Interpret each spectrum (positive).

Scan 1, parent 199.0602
strong (>30%): 123.044 [C7H7O2+ (loss of C2H4O3)] 140.047 [C7H8O3+•] 155.069 [C8H11O3+ (loss of CO2)] 199.061 [C9H11O5+ (precursor)]
medium (5-30%): 95.048 [C6H7O+ (loss of C3H4O4)] 133.033 155.048 165.045 166.018 173.081 174.982 181.050 [C9H9O4+ (loss of H2O)] 181.086 181.122
C9H11O5+; most likely C9H10O5 as [M+H]+. No structure assigned. Class: Benzene and substituted derivatives. Confidence 0.92. Retention 2.1 min.
Structure candidates for C9H10O5 [M+H]+, most likely first: Syringic acid, COc1cc(C(=O)O)cc(OC)c1O (30%); 3-Hydroxy-4,5-dimethoxybenzoic acid, COc1cc(C(=O)O)cc(O)c1OC (16%); not listed (54%)

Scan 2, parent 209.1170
strong (>30%): 105.033 [C7H5O+ (loss of C5H12O2)] 149.060 [C9H9O2+ (loss of C3H8O)]
medium (5-30%): 109.065 [C7H9O+ (loss of C5H8O2)] 111.044 [C6H7O2+ (loss of C6H10O)] 163.111 [C11H15O+ (loss of CH2O2)] 181.125 191.106 [C12H15O2+ (loss of H2O)] 209.120
weak (<5%): 111.083 123.119 135.115 153.130 173.089
Composition C12H17O3+; not identified further. Confidence 1.00. Retention 3.2 min.

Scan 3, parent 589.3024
strong (>30%): 346.192 [C22H24N3O+] 464.219 [C26H30N3O5+ (loss of C7H11NO)] 465.224 [C26H31N3O5+•] 589.301 [C33H41N4O6+ (precursor)]
medium (5-30%): 261.112 299.141 [C20H17N3+•] 333.183 334.187 [C18H26N2O4+•] 347.192 348.208 349.198 [C18H27N3O4+•] 406.213 [C24H28N3O3+ (loss of C9H13NO3)] 421.241 [C30H31NO+•] 466.233 [C26H32N3O5+ (loss of C7H9NO)]
C33H41N4O6+; most likely C33H40N4O6 as [M+H]+. No structure assigned. Confidence 0.91. Retention 4.0 min.
Structure candidates for C33H40N4O6 [M+H]+, most likely first: CC=C1C(=CC2=NC(=Cc3[nH]c(CC4NC(=O)C(CC)=C4C)c(C)c3CCC(=O)O)C(CCC(=O)O)=C2C)NC(=O)C1C (in silico) (11%); not listed (89%)

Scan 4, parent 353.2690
strong (>30%): 261.221 [C18H29O+ (loss of C3H8O3)] 353.268 [C21H37O4+ (precursor)]
medium (5-30%): 79.056 109.101 [C8H13+] 121.100 [C9H13+] 131.088 135.118 [C10H15+] 163.147 [C12H19+ (loss of C9H18O4)] 173.136 233.230 243.212 262.224 335.259 [C21H35O3+ (loss of H2O)] 336.255
C21H37O4+; most likely C21H36O4 as [M+H]+. No structure assigned. Confidence 0.98. Retention 6.3 min.

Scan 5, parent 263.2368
strong (>30%): 95.085 [C7H11+ (loss of C11H20O)] 245.227 [C18H29+ (loss of H2O)] 263.235 [C18H31O+ (precursor)]
medium (5-30%): 81.068 109.102 [C8H13+ (loss of C10H18O)] 111.083 119.086 [C9H11+ (loss of C9H20O)] 121.099 123.119 133.100 [C10H13+ (loss of C8H18O)] 147.116 149.133 [C11H17+ (loss of C7H14O)] 175.145 246.233
Composition C18H31O+; not identified further. Possibly formed in the source. Confidence 1.00. Retention 6.7 min.

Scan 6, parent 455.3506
strong (>30%): 455.351 [C30H47O3+ (precursor)]
medium (5-30%): 133.088 207.173 [C14H23O+] 229.158 [C16H21O+] 233.154 [C15H21O2+] 247.171 399.323 437.343 [C30H45O2+ (loss of H2O)] 438.349 [C30H46O2+•] 453.287
weak (<5%): 161.092 177.091 [C11H13O2+] 215.145 435.368
Composition C30H47O3+; not identified further. Confidence 0.91. Retention 6.8 min.

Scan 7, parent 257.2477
strong (>30%): 257.248 [C16H33O2+ (precursor)]
medium (5-30%): 83.086 [C6H11+ (loss of C10H22O2)] 85.101 [C6H13+ (loss of C10H20O2)] 95.087 103.076 [C5H11O2+ (loss of C11H22)]
weak (<5%): 87.042 89.058 97.063 117.091 [C6H13O2+ (loss of C10H20)] 131.107 [C7H15O2+ (loss of C9H18)] 139.109 141.092 177.156 181.160
Composition C16H33O2+; not identified further. Class: Fatty Acyls. Confidence 1.00. Retention 7.5 min.
Structure candidates for C16H32O2 [M+H]+, most likely first: Methyl pentadecanoate, CCCCCCCCCCCCCCC(=O)OC (47%); Tetradecyl acetate, CCCCCCCCCCCCCCOC(C)=O (4%); not listed (49%)

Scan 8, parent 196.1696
strong (>30%): 196.169 [C12H22NO+ (precursor)]
medium (5-30%): 137.132 [C10H17+ (loss of C2H5NO)] 154.162 155.143 [C10H19O+ (loss of C2H3N)]
weak (<5%): 85.065 [C5H9O+ (loss of C7H13N)] 85.100 95.086 [C7H11+ (loss of C5H11NO)] 99.072 136.038 150.991 153.136 172.914 190.925 192.920
Composition C12H22NO+; not identified further. Confidence 0.94. Retention 11.1 min.

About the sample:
Sample origin: Homo sapiens
Instrument: maXis
Material: feces
Title: Danone fermentation study
